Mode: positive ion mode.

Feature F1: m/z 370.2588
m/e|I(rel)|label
67.0545|16|C5H7+
81.0700|30|C6H9+
84.0808|16|C5H10N+
85.0648|53|C5H9O+
89.0597|45|
93.0700|22|C7H9+
95.0855|27|C7H11+
107.0855|18|C8H11+
109.1011|15|C8H13+
133.0857|25|
149.1324|18|C11H17+
309.1666|23|
310.1692|15|
324.2523|15|C19H34NO3+
334.2372|100|C20H32NO3+
335.2389|25|
352.2479|40|C20H34NO4+
353.2476|40|
ID: Composition C20H36NO5+; not identified further. Retention 264 s.

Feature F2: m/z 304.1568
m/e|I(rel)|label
67.0545|16|C5H7+
81.0700|26|C6H9+
84.0809|9|C5H10N+
85.0285|10|C4H5O2+
91.0542|11|C7H7+
93.0698|15|C7H9+
105.0698|13|C8H9+
107.0854|22|C8H11+
109.1012|43|C8H13+
122.0270|46|C3H8NO2S+
123.1167|19|C9H15+
124.0757|27|C7H10NO+
133.1011|61|
151.1117|62|C10H15O+
180.1019|100|C10H14NO2+
181.1053|21|
183.1381|17|C11H19O2+
255.2101|9|
ID: C14H26NO4S+; most likely C14H25NO4S as [M+H]+. No structure assigned. Retention 239 s.

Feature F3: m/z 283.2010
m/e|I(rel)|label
57.0704|3|C4H9+
69.0702|5|C5H9+
70.0655|5|C4H8N+
84.0809|6|C5H10N+
86.0965|12|C5H12N+
89.0598|35|
105.0334|3|C7H5O+
110.0713|3|
133.0859|14|
165.0663|3|
179.0815|6|
197.0921|10|C9H13N2O3+
238.1187|5|
261.0001|3|
264.1591|5|
265.1902|10|C15H25N2O2+
266.1137|3|
283.2012|100|C15H27N2O3+ (precursor)
ID: Tentative composition C15H27N2O3+. Retention 161 s.

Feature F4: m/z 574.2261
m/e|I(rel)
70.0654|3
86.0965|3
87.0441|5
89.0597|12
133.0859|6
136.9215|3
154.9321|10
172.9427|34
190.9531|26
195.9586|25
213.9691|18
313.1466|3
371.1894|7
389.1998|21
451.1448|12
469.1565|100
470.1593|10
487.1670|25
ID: No annotation. Retention 223 s.

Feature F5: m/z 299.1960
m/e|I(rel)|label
56.0499|5|C3H6N+
69.0701|4|C5H9+
84.0444|7|C4H6NO+
84.0808|10|C5H10N+
86.0964|32|C5H12N+
89.0597|8|
112.1120|52|C7H14N+
122.0963|9|C8H12N+
132.1018|5|C6H14NO2+
133.0859|4|
140.1069|100|C8H14NO+
158.1175|10|C8H16NO2+
168.1018|9|C9H14NO2+
169.1335|4|C9H17N2O+
225.1961|9|C13H25N2O+
253.1906|4|C14H25N2O2+
271.2012|18|C14H27N2O3+
299.1949|21|C15H27N2O4+ (precursor)
ID: Composition C15H27N2O4+; not identified further. Likely class: Carboxylic acids and derivatives. Retention 207 s.

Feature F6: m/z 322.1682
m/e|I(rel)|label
81.0700|39|C6H9+
86.0965|33|C5H12N+
87.0263|61|C4H7S+
88.0393|31|C3H6NO2+
96.0444|24|C5H6NO+
105.0699|22|C8H9+
113.0419|20|C6H9S+
119.0855|17|C9H11+
121.1012|21|
123.1168|22|C9H15+
147.1168|98|C11H15+
165.1275|75|C11H17O+
169.1046|22|C10H17S+
183.1380|34|C11H19O2+
197.0994|29|C11H17OS+
215.1102|100|C11H19O2S+
304.1571|19|C14H26NO4S+
322.1670|21|C14H28NO5S+ (precursor)
ID: C14H28NO5S+; most likely C14H27NO5S as [M+H]+. No structure assigned. Retention 175 s.

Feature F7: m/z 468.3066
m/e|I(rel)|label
67.0546|4|C5H7+
69.0702|3|C5H9+
81.0700|4|C6H9+
83.0856|2|C6H11+
84.0808|5|C5H10N+
86.0965|2|C5H12N+
89.0597|5|
95.0603|6|C5H7N2+
95.0854|4|C7H11+
99.0804|3|C6H11O+
109.1011|3|C8H13+
110.0712|55|C5H8N3+
112.0868|6|C5H10N3+
135.1168|2|C10H15+
156.0768|42|C6H10N3O2+
345.1444|8|
422.3014|14|C23H40N3O4+
468.3069|100|C24H42N3O6+ (precursor)
ID: C24H42N3O6+; most likely C24H41N3O6 as [M+H]+. No structure assigned. Retention 239 s.

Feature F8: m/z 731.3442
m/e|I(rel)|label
81.0337|19|C5H5O+
85.0284|19|C4H5O2+
86.0965|66|C5H12N+
127.0388|12|C6H7O3+
164.1069|31|C10H14NO+
194.1180|14|C11H16NO2+
196.1335|13|C11H18NO2+
210.1126|20|C11H16NO3+
212.1279|20|C11H18NO3+
214.1441|14|C11H20NO3+
230.1385|41|C11H20NO4+
245.1860|12|C12H25N2O3+
277.1924|13|C16H25N2O2+
311.1946|12|C16H27N2O4+
323.1962|100|C17H27N2O4+
353.2059|15|C18H29N2O5+
371.2176|21|C18H31N2O6+
695.3231|15|C30H51N2O16+
ID: Precursor ion composition C30H55N2O18+; no structure assigned. Retention 149 s.

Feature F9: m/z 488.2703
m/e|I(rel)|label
70.0654|6|
72.0810|6|
84.0809|6|
86.0965|17|
87.0441|9|C4H7O2+
89.0597|95|C4H9O2+
99.0440|33|C5H7O2+
101.0233|7|C4H5O3+
101.0597|16|C5H9O2+
133.0859|48|
145.0495|100|C6H9O4+
177.1122|11|C8H17O4+
189.0757|18|C8H13O5+
233.1020|24|C10H17O6+
277.1274|10|
327.2008|5|C14H31O8+
371.2272|6|C16H35O9+
453.2319|5|C20H37O11+
ID: C20H42NO12+; most likely C20H38O12 as [M+NH4]+. No structure assigned. Retention 173 s.
Possible structures for C20H38O12 [M+NH4]+ (probability): O=C(O)CCC(=O)OCCOCCOCCOCCOCCOCCOCCOCCO (in silico), p=19% | something else, p=81%

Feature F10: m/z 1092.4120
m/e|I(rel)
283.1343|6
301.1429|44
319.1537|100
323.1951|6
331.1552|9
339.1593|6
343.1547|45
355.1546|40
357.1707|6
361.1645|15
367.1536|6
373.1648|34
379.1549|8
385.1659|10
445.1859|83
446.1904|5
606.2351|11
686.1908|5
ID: No confident match or formula. Retention 110 s.

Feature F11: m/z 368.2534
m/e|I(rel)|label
70.0654|3|C4H8N+
72.0810|2|C4H10N+
84.0809|15|C5H10N+
86.0965|8|C5H12N+
103.0390|2|C4H7O3+
110.0713|15|C5H8N3+
130.0862|5|C6H12NO2+
205.0910|5|
209.1397|5|C12H19NO2+•
221.1650|7|C13H21N2O+
223.1554|3|C13H21NO2+•
237.1347|4|C13H19NO3+•
238.1434|3|C13H20NO3+
239.1754|24|C13H23N2O2+
251.1503|3|
323.2328|34|C18H31N2O3+
324.2344|3|
368.2552|100|C19H34N3O4+ (precursor)
ID: Tentative composition C19H34N3O4+. Retention 143 s.

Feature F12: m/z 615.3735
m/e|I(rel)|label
81.0699|10|C6H9+
95.0854|14|C7H11+
107.0854|10|C8H11+
111.0804|10|C7H11O+
129.0909|33|C7H13O2+
141.0181|10|C6H5O4+
145.1011|15|C11H13+
147.1167|10|C11H15+
159.1168|14|C12H15+
213.1636|10|C16H21+
227.1794|12|C17H23+
253.1948|18|C19H25+
323.2728|12|C24H35+
349.2889|21|
367.2995|21|
385.3101|100|C26H41O2+
386.3133|12|
403.3205|24|C26H43O3+
ID: C32H55O11+; most likely C32H54O11 as [M+H]+. No structure assigned. Retention 266 s.

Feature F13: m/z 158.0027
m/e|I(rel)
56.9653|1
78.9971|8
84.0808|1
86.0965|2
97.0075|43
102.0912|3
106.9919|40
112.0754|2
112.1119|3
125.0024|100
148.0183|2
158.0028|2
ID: Unknown. Retention 267 s.

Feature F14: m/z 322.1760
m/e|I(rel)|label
70.0654|37|C4H8N+
72.0810|64|C4H10N+
74.0602|9|C3H8NO+
84.0444|8|C4H6NO+
84.0808|28|C5H10N+
86.0965|74|C5H12N+
116.0706|10|C5H10NO2+
118.0864|9|C5H12NO2+
120.0808|100|C8H10N+
129.1021|88|C6H13N2O+
136.0760|9|C8H10NO+
157.0972|13|C7H13N2O2+
164.0706|26|C9H10NO2+
166.0863|26|C9H12NO2+
175.1077|8|C7H15N2O3+
182.0811|16|C9H12NO3+
205.0972|9|C11H13N2O2+
230.1749|9|
ID: C16H24N3O4+; most likely C16H23N3O4 as [M+H]+. No structure assigned. Retention 158 s.

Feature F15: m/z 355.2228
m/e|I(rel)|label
70.0654|5|C4H8N+
82.0653|80|C5H8N+
84.0809|100|C5H10N+
86.0965|8|C5H12N+
89.0597|4|
98.0600|14|C5H8NO+
126.0552|2|
130.0863|27|C6H12NO2+
208.1332|9|C12H18NO2+
210.1489|7|C12H20NO2+
226.1438|3|
228.1593|4|C12H22NO3+
240.1588|3|
274.1797|8|C17H24NO2+
291.2062|27|C17H27N2O2+
309.2166|35|C17H29N2O3+
310.2213|3|
355.2228|71|C18H31N2O5+ (precursor)
ID: Tentative composition C18H31N2O5+. This ion alone may not settle the call. Retention 173 s.

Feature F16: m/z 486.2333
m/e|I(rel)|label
81.0700|8|C6H9+
84.0808|7|
85.0285|8|C4H5O2+
86.0965|9|
89.0597|18|C4H9O2+
133.0858|8|
137.0597|22|C8H9O2+
141.0182|22|C6H5O4+
149.0599|8|C9H9O2+
161.0598|13|C10H9O2+
163.0753|16|C10H11O2+
177.0910|100|C11H13O2+
189.0907|13|C12H13O2+
191.1068|8|C12H15O2+
247.1690|14|C16H23O2+
257.1534|34|C17H21O2+
275.1638|89|C17H23O3+
293.1738|14|C17H25O4+
ID: C23H36NO10+; most likely C23H32O10 as [M+NH4]+. No structure assigned. Retention 245 s.

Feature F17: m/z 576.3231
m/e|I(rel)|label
70.0654|13|
72.0810|8|
84.0809|8|
86.0965|25|
87.0441|13|C4H7O2+
89.0597|100|C4H9O2+
99.0441|28|C5H7O2+
101.0233|7|C4H5O3+
101.0598|20|C5H9O2+
133.0859|53|
145.0495|80|C6H9O4+
145.0854|4|
177.1122|12|C8H17O4+
189.0757|14|C8H13O5+
233.1021|18|C10H17O6+
277.1276|8|C12H21O7+
337.1694|12|
447.3458|5|
ID: Composition C24H50NO14+; not identified further. Retention 186 s.

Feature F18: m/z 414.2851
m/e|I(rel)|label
60.0812|22|C3H10N+
81.0700|15|C6H9+
85.0285|100|C4H5O2+
86.0965|30|C5H12N+
88.0393|17|C3H6NO2+
89.0597|39|
93.0699|15|C7H9+
95.0854|18|C7H11+
105.0699|14|C8H9+
107.0855|23|C8H11+
109.1011|14|C8H13+
119.0855|25|C9H11+
133.0859|20|
133.1012|25|
175.1481|27|C13H19+
275.1999|31|
396.2741|31|C22H38NO5+
414.2855|100|C22H40NO6+ (precursor)
ID: Lipid: CAR 15:2;O2 (C22H39NO6, [M+H]+). Retention 209 s.

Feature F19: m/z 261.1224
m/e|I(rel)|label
57.0339|3|
72.0810|3|
84.0808|4|C5H10N+
85.0285|5|C4H5O2+
86.0965|10|C5H12N+
120.0810|3|
130.0652|19|C9H8N+
132.0807|8|C9H10N+
144.0808|3|
146.0600|20|C9H8NO+
159.0918|81|C10H11N2+
170.0600|7|C11H8NO+
187.0869|8|C11H11N2O+
188.0706|100|C11H10NO2+
189.0740|4|
205.0973|23|C11H13N2O2+
215.1181|38|C13H15N2O+
243.1128|4|
ID: C14H17N2O3+; most likely C14H16N2O3 as [M+H]+. No structure assigned. Likely class: Carboxylic acids and derivatives. Retention 194 s.
Possible structures for C14H16N2O3 [M+H]+ (probability): 3-(1H-indol-3-yl)-2-(propanoylamino)propanoic acid, CCC(=O)NC(Cc1c[nH]c2ccccc12)C(=O)O (in silico), p=12% | something else, p=88%

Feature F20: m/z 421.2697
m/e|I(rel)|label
81.0700|1|
82.0652|2|
84.0808|100|C5H10N+
85.0841|2|
110.0600|6|C6H8NO+
145.1011|2|
147.1169|2|
163.1117|2|
166.0861|2|
256.1694|4|
274.1797|14|C17H24NO2+
292.1900|2|
340.2265|2|
357.2537|10|C22H33N2O2+
375.2640|21|C22H35N2O3+
376.2669|2|
403.2595|2|
421.2675|27|C23H37N2O5+ (precursor)
ID: Composition C23H37N2O5+; not identified further. Retention 264 s.

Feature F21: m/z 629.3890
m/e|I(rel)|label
81.0700|16|C6H9+
89.0597|19|C4H9O2+
95.0854|14|C7H11+
107.0854|18|C8H11+
109.1011|18|C8H13+
125.0960|16|C8H13O+
141.0181|17|C6H5O4+
143.1066|27|C8H15O2+
145.1011|17|C11H13+
159.1167|14|C12H15+
215.1794|14|C16H23+
253.1948|46|C19H25+
255.2103|14|C19H27+
281.2258|16|C21H29+
363.3044|16|
381.3151|80|
399.3257|100|C27H43O2+
417.3359|21|C27H45O3+
ID: C33H57O11+; most likely C33H56O11 as [M+H]+. No structure assigned. Retention 270 s.

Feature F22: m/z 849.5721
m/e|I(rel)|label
79.0543|22|C6H7+
81.0336|31|C5H5O+
81.0700|14|C6H9+
83.0492|19|C5H7O+
91.0542|13|C7H7+
93.0698|13|C7H9+
95.0491|15|C6H7O+
95.0854|12|C7H11+
105.0698|16|C8H9+
119.0853|11|C9H11+
131.0854|17|C10H11+
157.1012|13|C12H13+
159.1167|9|C12H15+
335.2363|20|C24H31O+
353.2475|100|C24H33O2+
354.2505|10|
371.2581|85|C24H35O3+
389.2687|25|C24H37O4+
ID: Composition C48H81O12+; not identified further. Likely class: Steroids and steroid derivatives. Retention 237 s.
Possible structures for C24H40O6 [2M+H]+ (probability): CC(CCC(=O)O)C1CCC2C3C(O)C(O)C4CC(O)CCC4(C)C3CC(O)C12C, p=30% | 1beta-Hydroxycholic acid, CC(CCC(=O)O)C1CCC2C3C(O)CC4CC(O)CC(O)C4(C)C3CC(O)C12C, p=7% | 2b-Hydroxycholate, CC(CCC(=O)O)C1CCC2C3C(O)CC4CC(O)C(O)CC4(C)C3CC(O)C12C, p=6% | CC(CCC(=O)O)C1CCC2C3C(O)CC4(O)CC(O)CCC4(C)C3CC(O)C12C, p=4% | something else, p=53%

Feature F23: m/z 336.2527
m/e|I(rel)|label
81.0699|1|C6H9+
83.0493|1|C5H7O+
93.0698|1|C7H9+
95.0854|2|C7H11+
109.1013|1|C8H13+
120.0807|1|C8H10N+
121.1011|1|
124.0757|1|C7H10NO+
126.0913|1|C7H12NO+
139.1116|1|C9H15O+
195.1377|1|C12H19O2+
246.2209|1|C17H28N+
274.2160|8|C18H28NO+
275.2195|1|
277.1409|1|
292.2264|10|C18H30NO2+
293.2295|1|
336.2529|100|C20H34NO3+ (precursor)
ID: Composition C20H34NO3+; not identified further. Retention 239 s.

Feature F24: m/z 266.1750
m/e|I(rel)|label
69.0702|2|C5H9+
70.0654|5|C4H8N+
72.0810|8|C4H10N+
84.0808|9|C5H10N+
86.0965|14|C5H12N+
101.0234|3|C4H5O3+
110.0712|2|
120.0808|30|C8H10N+
121.0844|2|
129.1022|2|
166.0863|5|C9H12NO2+
175.1193|2|
202.0869|6|
204.1381|6|C13H18NO+
220.0977|2|
222.1490|3|C13H20NO2+
262.0963|2|
266.1748|100|C15H24NO3+ (precursor)
ID: Composition C15H24NO3+; not identified further. Retention 159 s.
Possible structures for C15H23NO3 [M+H]+ (probability): oxprenolol, C=CCOc1ccccc1OCC(O)CNC(C)C, p=21% | something else, p=79%

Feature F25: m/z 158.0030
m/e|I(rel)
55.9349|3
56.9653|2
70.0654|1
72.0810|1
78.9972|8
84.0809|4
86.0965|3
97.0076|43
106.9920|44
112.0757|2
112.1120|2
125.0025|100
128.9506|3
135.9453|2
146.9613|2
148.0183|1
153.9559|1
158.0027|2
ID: Unknown. Retention 139 s.

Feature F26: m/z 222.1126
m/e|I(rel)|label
56.9652|2|
57.0340|3|C3H5O+
84.0809|3|
86.0965|2|
120.0808|100|C8H10N+ phenylalanine immonium
121.0841|3|
131.0489|1|
166.0863|32|C9H12NO2+ (piece *NC(Cc1ccccc1)C(=O)O)
167.0898|2|
174.0806|2|
174.9850|4|
176.1070|5|C11H14NO+
176.9803|3|
178.1593|2|
183.0858|3|
192.0903|2|
199.9966|3|
201.0960|3|
ID: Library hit: C(=O)(CC)NC(Cc1ccccc1)C(=O)O; C12H15NO3; [M+H]+. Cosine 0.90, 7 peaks. Retention 181 s.

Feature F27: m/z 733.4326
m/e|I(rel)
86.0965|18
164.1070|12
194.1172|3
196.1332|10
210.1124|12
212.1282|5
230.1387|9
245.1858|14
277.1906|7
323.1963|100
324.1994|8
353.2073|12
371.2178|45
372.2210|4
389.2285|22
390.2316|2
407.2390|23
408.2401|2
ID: Unknown. Retention 121 s.

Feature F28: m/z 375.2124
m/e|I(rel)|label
70.0653|3|C4H8N+
72.0811|2|C4H10N+
81.0698|3|C6H9+
84.0808|5|C5H10N+
85.0285|3|
86.0965|17|C5H12N+
89.0596|2|
93.0697|3|
95.0854|3|
107.0854|2|C8H11+
109.1010|2|C8H13+
128.1067|2|
160.0605|4|
187.1443|3|
188.1284|3|
198.1122|3|
216.1231|100|C10H18NO4+
217.1266|5|
ID: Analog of Pro-ile (CCC(C)C(NC(=O)C1CCCN1)C(=O)O); mass difference +146.0579, +C6H10O4. So [M+H]+ of C17H30N2O7. The scaffold is a hypothesis. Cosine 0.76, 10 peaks. Retention 222 s.

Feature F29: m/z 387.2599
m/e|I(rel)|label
69.0701|3|
72.0810|9|C4H10N+
86.0964|100|C5H12N+
89.0596|5|
118.0861|5|C5H12NO2+
132.1017|5|C6H14NO2+
133.0859|4|
211.1441|15|C11H19N2O2+
224.1757|13|C12H22N3O+
228.1706|7|C11H22N3O2+
231.1702|7|C11H23N2O3+
256.1650|10|C12H22N3O3+
257.1485|5|C12H21N2O4+
270.1807|58|C13H24N3O3+
274.1643|11|C13H24NO5+
324.2278|4|
370.2330|5|C18H32N3O5+
387.2604|44|C18H35N4O5+ (precursor)
ID: C18H35N4O5+; most likely C18H34N4O5 as [M+H]+. No structure assigned. Retention 208 s.

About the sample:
Organism or sample type: Homo sapiens
Instrument: Q Exactive
Study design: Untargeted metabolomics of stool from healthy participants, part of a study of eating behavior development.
Extract: ethanol-water (9:1)
Method: C18 RP-UHPLC, Q Exactive, positive mode
Clinical group: healthy
Material: stool
Title: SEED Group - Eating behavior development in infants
